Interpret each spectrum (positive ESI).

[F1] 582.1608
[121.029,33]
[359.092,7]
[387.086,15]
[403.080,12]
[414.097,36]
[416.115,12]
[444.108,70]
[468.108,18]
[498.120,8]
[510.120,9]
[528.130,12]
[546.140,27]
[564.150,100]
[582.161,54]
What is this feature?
The ion is C29H28NO12+. Energy setting: 27.5.
Assigned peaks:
- 582.161 C29H28NO12+ precursor
- 564.150 C29H26NO11+
- 546.140 C29H24NO10+
- 528.130 C29H22NO9+
- 510.120 C29H20NO8+
- 498.120 C28H20NO8+
- 468.108 C27H18NO7+
- 444.108 C25H18NO7+
- 416.115 C24H18NO6+
- 414.097 C24H16NO6+
- 387.086 C23H15O6+
- 359.092 C22H15O5+
- 121.029 C7H5O2+

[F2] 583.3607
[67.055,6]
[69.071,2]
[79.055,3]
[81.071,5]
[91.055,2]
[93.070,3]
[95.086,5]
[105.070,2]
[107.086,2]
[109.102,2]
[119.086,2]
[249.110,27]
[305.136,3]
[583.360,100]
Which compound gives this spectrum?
Likely formula C33H52O7 ([M+Na]+, ion C33H52NaO7+). Energy setting: 27.5.
Assigned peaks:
- 583.360 C33H52NaO7+ precursor
- 305.136 C15H22NaO5+
- 249.110 C12H18NaO4+
- 119.086 C9H11+
- 109.102 C8H13+
- 107.086 C8H11+
- 105.070 C8H9+
- 95.086 C7H11+
- 93.070 C7H9+
- 91.055 C7H7+
- 81.071 C6H9+
- 79.055 C6H7+
- 69.071 C5H9+
- 67.055 C5H7+

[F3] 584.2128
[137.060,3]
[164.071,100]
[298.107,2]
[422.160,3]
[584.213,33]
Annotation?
The ion is C30H34NO11+. Class: Protoberberine alkaloids and derivatives. Energy setting: 27.5.
Assigned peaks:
- 584.213 C30H34NO11+ precursor
- 164.071 C9H10NO2+

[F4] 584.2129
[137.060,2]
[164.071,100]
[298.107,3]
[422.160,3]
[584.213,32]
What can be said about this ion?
The ion is C30H34NO11+. Class: Protoberberine alkaloids and derivatives. Energy setting: 27.5.
Assigned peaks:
- 584.213 C30H34NO11+ precursor
- 164.071 C9H10NO2+

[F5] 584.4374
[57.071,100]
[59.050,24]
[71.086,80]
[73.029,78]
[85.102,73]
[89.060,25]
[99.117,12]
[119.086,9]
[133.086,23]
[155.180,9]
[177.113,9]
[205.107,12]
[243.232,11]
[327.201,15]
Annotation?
Likely formula C29H58O10 ([M+NH4]+, ion C29H62NO10+). Class: Carboxylic acids and derivatives. Energy setting: 27.5.
Ranked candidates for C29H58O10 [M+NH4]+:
- 7% CCCCCCCCCCCC1OCC(COCCOCCOCCOCCOCCOCCOCCO)O1
- 6% CCCCCCCCCCCCOCCOCCOCCOCCOCCOCCOCCOCCOC=O (in silico)
- 4% CCCCCCCCCCOCCOCCOCCOCCOCCOCCOCCOCCC(=O)OCC
- 83% other
Assigned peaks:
- 327.201 C14H31O8+
- 243.232 C15H31O2+
- 205.107 C9H17O5+
- 177.113 C8H17O4+
- 155.180 C11H23+
- 133.086 C6H13O3+
- 119.086 C9H11+
- 99.117 C7H15+
- 89.060 C4H9O2+
- 85.102 C6H13+
- 73.029 C3H5O2+
- 71.086 C5H11+
- 59.050 C3H7O+
- 57.071 C4H9+

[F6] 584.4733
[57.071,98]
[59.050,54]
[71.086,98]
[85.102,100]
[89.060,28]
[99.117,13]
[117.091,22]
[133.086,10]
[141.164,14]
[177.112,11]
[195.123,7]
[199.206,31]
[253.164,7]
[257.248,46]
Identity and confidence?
Likely formula C30H62O9 ([M+NH4]+, ion C30H66NO9+). Class: Organooxygen compounds. Energy setting: 27.5.
Ranked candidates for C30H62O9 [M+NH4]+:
- 22% CCCCCCCCCCOCC(C)OCC(C)OCC(C)OCC(C)OCCOCCOCCOCCO (in silico)
- 78% other
Assigned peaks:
- 257.248 C16H33O2+
- 253.164 C11H25O6+
- 199.206 C13H27O+
- 195.123 C8H19O5+
- 177.112 C8H17O4+
- 141.164 C10H21+
- 133.086 C6H13O3+
- 117.091 C6H13O2+
- 99.117 C7H15+
- 89.060 C4H9O2+
- 85.102 C6H13+
- 71.086 C5H11+
- 59.050 C3H7O+
- 57.071 C4H9+

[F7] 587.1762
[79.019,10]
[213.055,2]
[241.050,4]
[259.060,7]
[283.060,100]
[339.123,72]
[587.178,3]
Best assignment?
Likely formula C29H30O13 ([M+H]+, ion C29H31O13+). Energy setting: 27.5.
Assigned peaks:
- 587.178 C29H31O13+ precursor
- 339.123 C20H19O5+
- 283.060 C16H11O5+
- 259.060 C14H11O5+
- 79.019 C5H3O+

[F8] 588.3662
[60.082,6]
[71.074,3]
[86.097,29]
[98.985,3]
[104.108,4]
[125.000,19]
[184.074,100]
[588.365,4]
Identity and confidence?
Lipid PC 22:3 (C30H54NO8P, [M+H]+); chains and positions are not fixed. Energy setting: 27.5.
Assigned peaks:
- 588.365 C30H55NO8P+ precursor
- 184.074 C5H15NO4P+
- 125.000 C2H6O4P+
- 86.097 C5H12N+
- 60.082 C3H10N+

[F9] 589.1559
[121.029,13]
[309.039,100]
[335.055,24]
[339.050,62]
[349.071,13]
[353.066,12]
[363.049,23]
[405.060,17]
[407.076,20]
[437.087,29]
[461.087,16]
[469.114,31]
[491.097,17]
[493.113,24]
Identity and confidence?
Tentative composition C28H29O14+. Energy setting: 27.5.
Assigned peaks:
- 493.113 C26H21O10+
- 491.097 C26H19O10+
- 469.114 C24H21O10+
- 461.087 C25H17O9+
- 437.087 C23H17O9+
- 407.076 C22H15O8+
- 363.049 C20H11O7+
- 353.066 C19H13O7+
- 349.071 C20H13O6+
- 339.050 C18H11O7+
- 335.055 C19H11O6+
- 309.039 C17H9O6+
- 121.029 C7H5O2+

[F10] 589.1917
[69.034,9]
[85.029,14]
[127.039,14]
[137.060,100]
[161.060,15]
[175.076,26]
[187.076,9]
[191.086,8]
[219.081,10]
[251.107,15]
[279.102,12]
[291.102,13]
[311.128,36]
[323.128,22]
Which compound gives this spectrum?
The ion is C29H33O13+. Energy setting: 27.5.
Assigned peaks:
- 323.128 C20H19O4+
- 311.128 C19H19O4+
- 291.102 C19H15O3+
- 279.102 C18H15O3+
- 251.107 C17H15O2+
- 219.081 C16H11O+
- 191.086 C15H11+
- 187.076 C12H11O2+
- 175.076 C11H11O2+
- 161.060 C10H9O2+
- 137.060 C8H9O2+
- 127.039 C6H7O3+
- 85.029 C4H5O2+
- 69.034 C4H5O+

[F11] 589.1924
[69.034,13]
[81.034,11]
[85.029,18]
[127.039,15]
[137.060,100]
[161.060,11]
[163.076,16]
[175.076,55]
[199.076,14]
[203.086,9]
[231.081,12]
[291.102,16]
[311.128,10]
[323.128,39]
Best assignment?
The ion is C29H33O13+. Energy setting: 27.5.
Assigned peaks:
- 323.128 C20H19O4+
- 311.128 C19H19O4+
- 291.102 C19H15O3+
- 231.081 C17H11O+
- 203.086 C16H11+
- 199.076 C13H11O2+
- 175.076 C11H11O2+
- 163.076 C10H11O2+
- 161.060 C10H9O2+
- 137.060 C8H9O2+
- 127.039 C6H7O3+
- 85.029 C4H5O2+
- 81.034 C5H5O+
- 69.034 C4H5O+

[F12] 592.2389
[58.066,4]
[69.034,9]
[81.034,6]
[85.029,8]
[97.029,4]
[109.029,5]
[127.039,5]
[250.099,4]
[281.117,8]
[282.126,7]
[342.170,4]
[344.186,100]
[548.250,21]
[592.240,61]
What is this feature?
The ion is C29H38NO12+. Energy setting: 27.5.
Assigned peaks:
- 592.240 C29H38NO12+ precursor
- 548.250 C28H38NO10+
- 344.186 C20H26NO4+
- 342.170 C20H24NO4+
- 281.117 C18H17O3+
- 127.039 C6H7O3+
- 109.029 C6H5O2+
- 97.029 C5H5O2+
- 85.029 C4H5O2+
- 81.034 C5H5O+
- 69.034 C4H5O+
- 58.066 C3H8N+

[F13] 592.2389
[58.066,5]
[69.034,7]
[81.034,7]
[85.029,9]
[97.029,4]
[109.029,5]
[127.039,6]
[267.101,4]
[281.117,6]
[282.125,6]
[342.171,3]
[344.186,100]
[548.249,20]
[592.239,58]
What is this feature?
The ion is C29H38NO12+. Energy setting: 27.5.
Assigned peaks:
- 592.239 C29H38NO12+ precursor
- 548.249 C28H38NO10+
- 344.186 C20H26NO4+
- 281.117 C18H17O3+
- 127.039 C6H7O3+
- 109.029 C6H5O2+
- 85.029 C4H5O2+
- 81.034 C5H5O+
- 69.034 C4H5O+
- 58.066 C3H8N+

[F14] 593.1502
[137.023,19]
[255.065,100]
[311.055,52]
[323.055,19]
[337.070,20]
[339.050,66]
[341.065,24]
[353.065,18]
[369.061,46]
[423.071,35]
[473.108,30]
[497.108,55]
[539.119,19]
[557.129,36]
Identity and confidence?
Likely formula C27H28O15 ([M+H]+, ion C27H29O15+). Class: Flavonoids. Energy setting: 27.5.
Assigned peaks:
- 557.129 C27H25O13+
- 539.119 C27H23O12+
- 497.108 C25H21O11+
- 473.108 C23H21O11+
- 369.061 C19H13O8+
- 353.065 C19H13O7+
- 341.065 C18H13O7+
- 339.050 C18H11O7+
- 337.070 C19H13O6+
- 323.055 C18H11O6+
- 311.055 C17H11O6+
- 255.065 C15H11O4+
- 137.023 C7H5O3+

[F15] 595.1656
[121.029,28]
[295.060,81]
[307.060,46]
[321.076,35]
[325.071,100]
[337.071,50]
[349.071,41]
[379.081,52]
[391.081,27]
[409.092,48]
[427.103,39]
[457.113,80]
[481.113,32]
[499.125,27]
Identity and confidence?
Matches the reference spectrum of Vicenin 2. Formula C27H30O15, ion [M+H]+, structure O=c1cc(-c2ccc(O)cc2)oc2c(C3OC(CO)C(O)C(O)C3O)c(O)c(C3OC(CO)C(O)C(O)C3O)c(O)c12. The isomer 5,7-dihydroxy-3-(4-hydroxyphenyl)-6,8-bis[3,4,5-trihydroxy-6-(hydroxymethyl)oxan-2-yl]chromen-4-one (O=c1c(-c2ccc(O)cc2)coc2c(C3OC(CO)C(O)C(O)C3O)c(O)c(C3OC(CO)C(O)C(O)C3O)c(O)c12) fits about as well. Energy setting: 27.5.
Assigned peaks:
- 499.125 C25H23O11+
- 481.113 C25H21O10+
- 457.113 C23H21O10+
- 427.103 C22H19O9+
- 337.071 C19H13O6+
- 325.071 C18H13O6+
- 321.076 C19H13O5+
- 307.060 C18H11O5+
- 295.060 C17H11O5+
- 121.029 C7H5O2+

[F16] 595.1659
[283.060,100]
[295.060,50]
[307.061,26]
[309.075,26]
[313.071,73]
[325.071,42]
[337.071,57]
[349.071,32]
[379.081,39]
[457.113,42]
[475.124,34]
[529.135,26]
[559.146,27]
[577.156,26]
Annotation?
The ion is C27H31O15+. Energy setting: 27.5.
Assigned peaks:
- 577.156 C27H29O14+
- 559.146 C27H27O13+
- 529.135 C26H25O12+
- 475.124 C23H23O11+
- 457.113 C23H21O10+
- 337.071 C19H13O6+
- 325.071 C18H13O6+
- 313.071 C17H13O6+
- 309.075 C18H13O5+
- 307.061 C18H11O5+
- 295.060 C17H11O5+
- 283.060 C16H11O5+

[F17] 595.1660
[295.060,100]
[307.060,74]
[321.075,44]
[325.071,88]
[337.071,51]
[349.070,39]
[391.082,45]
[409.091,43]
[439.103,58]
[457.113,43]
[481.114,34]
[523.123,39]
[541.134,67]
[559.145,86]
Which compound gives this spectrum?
C27H30O15, seen as [M+H]+. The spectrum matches Vicenin 2, O=c1cc(-c2ccc(O)cc2)oc2c(C3OC(CO)C(O)C(O)C3O)c(O)c(C3OC(CO)C(O)C(O)C3O)c(O)c12 (MSI level 2). Alternative with the same formula: 5,7-dihydroxy-3-(4-hydroxyphenyl)-6,8-bis[3,4,5-trihydroxy-6-(hydroxymethyl)oxan-2-yl]chromen-4-one (O=c1c(-c2ccc(O)cc2)coc2c(C3OC(CO)C(O)C(O)C3O)c(O)c(C3OC(CO)C(O)C(O)C3O)c(O)c12). Class: Flavonoids. Energy setting: 27.5.
Assigned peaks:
- 559.145 C27H27O13+
- 541.134 C27H25O12+
- 523.123 C27H23O11+
- 481.114 C25H21O10+
- 457.113 C23H21O10+
- 337.071 C19H13O6+
- 325.071 C18H13O6+
- 321.075 C19H13O5+
- 307.060 C18H11O5+
- 295.060 C17H11O5+

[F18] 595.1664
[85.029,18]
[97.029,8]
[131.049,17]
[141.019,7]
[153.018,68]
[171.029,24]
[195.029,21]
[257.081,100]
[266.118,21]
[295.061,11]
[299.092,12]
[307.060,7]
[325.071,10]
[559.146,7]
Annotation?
The ion is C27H31O15+. Energy setting: 27.5.
Assigned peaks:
- 559.146 C27H27O13+
- 325.071 C18H13O6+
- 307.060 C18H11O5+
- 299.092 C17H15O5+
- 295.061 C17H11O5+
- 257.081 C15H13O4+
- 195.029 C9H7O5+
- 171.029 C7H7O5+
- 153.018 C7H5O4+
- 141.019 C6H5O4+
- 131.049 C9H7O+
- 97.029 C5H5O2+
- 85.029 C4H5O2+

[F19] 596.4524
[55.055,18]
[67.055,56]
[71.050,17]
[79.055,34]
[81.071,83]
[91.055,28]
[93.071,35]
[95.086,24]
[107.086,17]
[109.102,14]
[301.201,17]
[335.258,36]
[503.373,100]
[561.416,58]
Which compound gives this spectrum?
Likely formula C34H58O7 ([M+NH4]+, ion C34H62NO7+). Energy setting: 27.5.
Assigned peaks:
- 561.416 C34H57O6+
- 503.373 C31H51O5+
- 335.258 C21H35O3+
- 301.201 C16H29O5+
- 109.102 C8H13+
- 107.086 C8H11+
- 95.086 C7H11+
- 93.071 C7H9+
- 91.055 C7H7+
- 81.071 C6H9+
- 79.055 C6H7+
- 71.050 C4H7O+
- 67.055 C5H7+
- 55.055 C4H7+

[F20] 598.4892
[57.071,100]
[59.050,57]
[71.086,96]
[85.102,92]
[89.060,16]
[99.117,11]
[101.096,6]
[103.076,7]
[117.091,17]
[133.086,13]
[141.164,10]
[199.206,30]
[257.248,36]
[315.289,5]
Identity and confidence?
Likely formula C31H64O9 ([M+NH4]+, ion C31H68NO9+). Class: Organooxygen compounds. Energy setting: 27.5.
Ranked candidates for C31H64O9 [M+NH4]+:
- 13% CCCCCCCCCCOCC(C)OCC(C)OCC(C)OCC(C)OCC(C)OCCOCCOCCO (in silico)
- 87% other
Assigned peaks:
- 315.289 C19H39O3+
- 257.248 C16H33O2+
- 199.206 C13H27O+
- 141.164 C10H21+
- 117.091 C6H13O2+
- 103.076 C5H11O2+
- 101.096 C6H13O+
- 99.117 C7H15+
- 85.102 C6H13+
- 71.086 C5H11+
- 59.050 C3H7O+
- 57.071 C4H9+

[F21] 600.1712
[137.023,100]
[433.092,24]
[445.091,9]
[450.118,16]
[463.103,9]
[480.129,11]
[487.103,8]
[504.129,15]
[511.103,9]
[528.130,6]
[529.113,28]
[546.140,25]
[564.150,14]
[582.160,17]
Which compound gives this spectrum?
The ion is C29H30NO13+. Energy setting: 27.5.
Assigned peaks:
- 582.160 C29H28NO12+
- 564.150 C29H26NO11+
- 546.140 C29H24NO10+
- 529.113 C29H21O10+
- 528.130 C29H22NO9+
- 511.103 C29H19O9+
- 504.129 C27H22NO9+
- 487.103 C27H19O9+
- 480.129 C25H22NO9+
- 463.103 C25H19O9+
- 450.118 C24H20NO8+
- 433.092 C24H17O8+
- 137.023 C7H5O3+

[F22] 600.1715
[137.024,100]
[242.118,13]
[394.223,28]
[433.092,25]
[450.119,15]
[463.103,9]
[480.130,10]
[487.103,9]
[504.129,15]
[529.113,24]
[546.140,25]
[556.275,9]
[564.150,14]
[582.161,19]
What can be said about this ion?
The ion is C29H30NO13+. Energy setting: 27.5.
Assigned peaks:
- 582.161 C29H28NO12+
- 564.150 C29H26NO11+
- 546.140 C29H24NO10+
- 529.113 C29H21O10+
- 504.129 C27H22NO9+
- 487.103 C27H19O9+
- 480.130 C25H22NO9+
- 463.103 C25H19O9+
- 450.119 C24H20NO8+
- 433.092 C24H17O8+
- 242.118 C15H16NO2+
- 137.024 C7H5O3+

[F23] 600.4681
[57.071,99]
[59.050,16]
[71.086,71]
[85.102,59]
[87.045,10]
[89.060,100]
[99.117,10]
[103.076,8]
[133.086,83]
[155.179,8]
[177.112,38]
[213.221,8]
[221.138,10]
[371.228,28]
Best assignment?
[M+NH4]+ of C30H62O10: Polidocanol, CCCCCCCCCCCCOCCOCCOCCOCCOCCOCCOCCOCCOCCO, or an isomer much like it. Class: Organooxygen compounds. Energy setting: 27.5.
Ranked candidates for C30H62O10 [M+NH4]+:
- 91% Polidocanol, CCCCCCCCCCCCOCCOCCOCCOCCOCCOCCOCCOCCOCCO
- 9% other
Assigned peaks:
- 371.228 C16H35O9+
- 221.138 C10H21O5+
- 213.221 C14H29O+
- 177.112 C8H17O4+
- 155.179 C11H23+
- 133.086 C6H13O3+
- 103.076 C5H11O2+
- 99.117 C7H15+
- 89.060 C4H9O2+
- 87.045 C4H7O2+
- 85.102 C6H13+
- 71.086 C5H11+
- 59.050 C3H7O+
- 57.071 C4H9+

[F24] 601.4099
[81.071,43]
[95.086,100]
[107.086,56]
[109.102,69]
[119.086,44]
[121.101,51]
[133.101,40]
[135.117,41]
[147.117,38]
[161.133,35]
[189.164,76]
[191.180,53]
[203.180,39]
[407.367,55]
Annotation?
The ion is C36H57O7+. Energy setting: 27.5.
Assigned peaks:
- 407.367 C30H47+
- 203.180 C15H23+
- 191.180 C14H23+
- 189.164 C14H21+
- 161.133 C12H17+
- 147.117 C11H15+
- 135.117 C10H15+
- 133.101 C10H13+
- 121.101 C9H13+
- 119.086 C9H11+
- 109.102 C8H13+
- 107.086 C8H11+
- 95.086 C7H11+
- 81.071 C6H9+

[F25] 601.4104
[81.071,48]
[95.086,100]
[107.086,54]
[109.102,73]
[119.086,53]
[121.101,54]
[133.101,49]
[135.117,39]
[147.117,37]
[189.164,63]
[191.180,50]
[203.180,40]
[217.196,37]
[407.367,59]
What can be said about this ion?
The ion is C36H57O7+. Energy setting: 27.5.
Assigned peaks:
- 407.367 C30H47+
- 217.196 C16H25+
- 203.180 C15H23+
- 191.180 C14H23+
- 189.164 C14H21+
- 147.117 C11H15+
- 135.117 C10H15+
- 133.101 C10H13+
- 121.101 C9H13+
- 119.086 C9H11+
- 109.102 C8H13+
- 107.086 C8H11+
- 95.086 C7H11+
- 81.071 C6H9+

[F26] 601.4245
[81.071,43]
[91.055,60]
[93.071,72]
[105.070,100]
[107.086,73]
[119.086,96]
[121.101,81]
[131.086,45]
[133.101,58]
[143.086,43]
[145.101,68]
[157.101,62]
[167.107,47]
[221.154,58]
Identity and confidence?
The ion is C40H57O4+. Class: Prenol lipids. Energy setting: 27.5.
Assigned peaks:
- 221.154 C14H21O2+
- 167.107 C10H15O2+
- 157.101 C12H13+
- 145.101 C11H13+
- 143.086 C11H11+
- 133.101 C10H13+
- 131.086 C10H11+
- 121.101 C9H13+
- 119.086 C9H11+
- 107.086 C8H11+
- 105.070 C8H9+
- 93.071 C7H9+
- 91.055 C7H7+
- 81.071 C6H9+

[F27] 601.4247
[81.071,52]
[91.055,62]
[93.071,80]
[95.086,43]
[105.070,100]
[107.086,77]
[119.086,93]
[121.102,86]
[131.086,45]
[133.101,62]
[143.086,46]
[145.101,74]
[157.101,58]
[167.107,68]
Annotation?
The ion is C40H57O4+. Class: Prenol lipids. Energy setting: 27.5.
Assigned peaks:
- 167.107 C10H15O2+
- 157.101 C12H13+
- 145.101 C11H13+
- 143.086 C11H11+
- 133.101 C10H13+
- 131.086 C10H11+
- 121.102 C9H13+
- 119.086 C9H11+
- 107.086 C8H11+
- 105.070 C8H9+
- 95.086 C7H11+
- 93.071 C7H9+
- 91.055 C7H7+
- 81.071 C6H9+

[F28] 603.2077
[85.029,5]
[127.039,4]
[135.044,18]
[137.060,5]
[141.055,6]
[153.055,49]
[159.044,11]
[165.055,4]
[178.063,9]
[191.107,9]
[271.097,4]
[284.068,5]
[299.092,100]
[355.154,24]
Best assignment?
Tentative composition C30H35O13+. Energy setting: 27.5.
Assigned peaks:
- 355.154 C21H23O5+
- 299.092 C17H15O5+
- 271.097 C16H15O4+
- 191.107 C12H15O2+
- 159.044 C10H7O2+
- 153.055 C8H9O3+
- 141.055 C7H9O3+
- 137.060 C8H9O2+
- 135.044 C8H7O2+
- 127.039 C6H7O3+
- 85.029 C4H5O2+

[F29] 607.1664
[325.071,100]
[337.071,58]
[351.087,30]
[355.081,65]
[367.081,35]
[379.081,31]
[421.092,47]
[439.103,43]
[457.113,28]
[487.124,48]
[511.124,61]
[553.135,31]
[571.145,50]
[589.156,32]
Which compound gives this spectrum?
Likely formula C28H30O15 ([M+H]+, ion C28H31O15+). Energy setting: 27.5.
Assigned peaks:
- 589.156 C28H29O14+
- 571.145 C28H27O13+
- 553.135 C28H25O12+
- 511.124 C26H23O11+
- 487.124 C24H23O11+
- 457.113 C23H21O10+
- 439.103 C23H19O9+
- 379.081 C21H15O7+
- 367.081 C20H15O7+
- 355.081 C19H15O7+
- 351.087 C20H15O6+
- 337.071 C19H13O6+
- 325.071 C18H13O6+

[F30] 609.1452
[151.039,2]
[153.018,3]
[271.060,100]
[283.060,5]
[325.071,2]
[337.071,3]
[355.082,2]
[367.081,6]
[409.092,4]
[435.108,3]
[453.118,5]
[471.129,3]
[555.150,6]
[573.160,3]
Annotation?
Likely formula C27H28O16 ([M+H]+, ion C27H29O16+). Energy setting: 27.5.
Assigned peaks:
- 453.118 C24H21O9+
- 367.081 C20H15O7+
- 283.060 C16H11O5+
- 271.060 C15H11O5+

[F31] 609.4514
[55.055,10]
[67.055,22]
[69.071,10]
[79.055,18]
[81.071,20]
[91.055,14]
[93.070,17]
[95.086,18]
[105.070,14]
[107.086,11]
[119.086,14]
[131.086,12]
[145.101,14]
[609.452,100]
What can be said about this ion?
The ion is C39H61O5+. Energy setting: 27.5.
Assigned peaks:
- 609.452 C39H61O5+ precursor
- 145.101 C11H13+
- 131.086 C10H11+
- 119.086 C9H11+
- 107.086 C8H11+
- 105.070 C8H9+
- 95.086 C7H11+
- 93.070 C7H9+
- 91.055 C7H7+
- 81.071 C6H9+
- 79.055 C6H7+
- 69.071 C5H9+
- 67.055 C5H7+
- 55.055 C4H7+

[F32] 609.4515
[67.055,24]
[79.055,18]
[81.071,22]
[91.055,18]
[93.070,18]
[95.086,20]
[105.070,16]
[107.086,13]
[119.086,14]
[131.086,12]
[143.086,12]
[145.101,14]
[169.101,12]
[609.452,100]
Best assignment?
The ion is C39H61O5+. Energy setting: 27.5.
Assigned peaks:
- 609.452 C39H61O5+ precursor
- 169.101 C13H13+
- 145.101 C11H13+
- 143.086 C11H11+
- 131.086 C10H11+
- 119.086 C9H11+
- 107.086 C8H11+
- 105.070 C8H9+
- 95.086 C7H11+
- 93.070 C7H9+
- 91.055 C7H7+
- 81.071 C6H9+
- 79.055 C6H7+
- 67.055 C5H7+

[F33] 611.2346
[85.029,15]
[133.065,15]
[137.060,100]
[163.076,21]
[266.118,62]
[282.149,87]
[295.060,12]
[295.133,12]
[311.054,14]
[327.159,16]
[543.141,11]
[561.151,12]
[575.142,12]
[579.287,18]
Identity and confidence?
Level 4: C33H33F3N2O6 | [M+H]+. Energy setting: 27.5.
Assigned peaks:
- 327.159 C20H23O4+
- 311.054 C15H10F3O4+
- 295.133 C19H19O3+
- 295.060 C17H11O5+
- 282.149 C18H20NO2+
- 266.118 C17H16NO2+
- 163.076 C10H11O2+
- 137.060 C8H9O2+
- 133.065 C9H9O+
- 85.029 C4H5O2+

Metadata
Study organism: Erythrina variegata
Instrument: Q Exactive
Dataset: Reference metabolome of Erythrina variegata, several tissues, redundant spectra removed
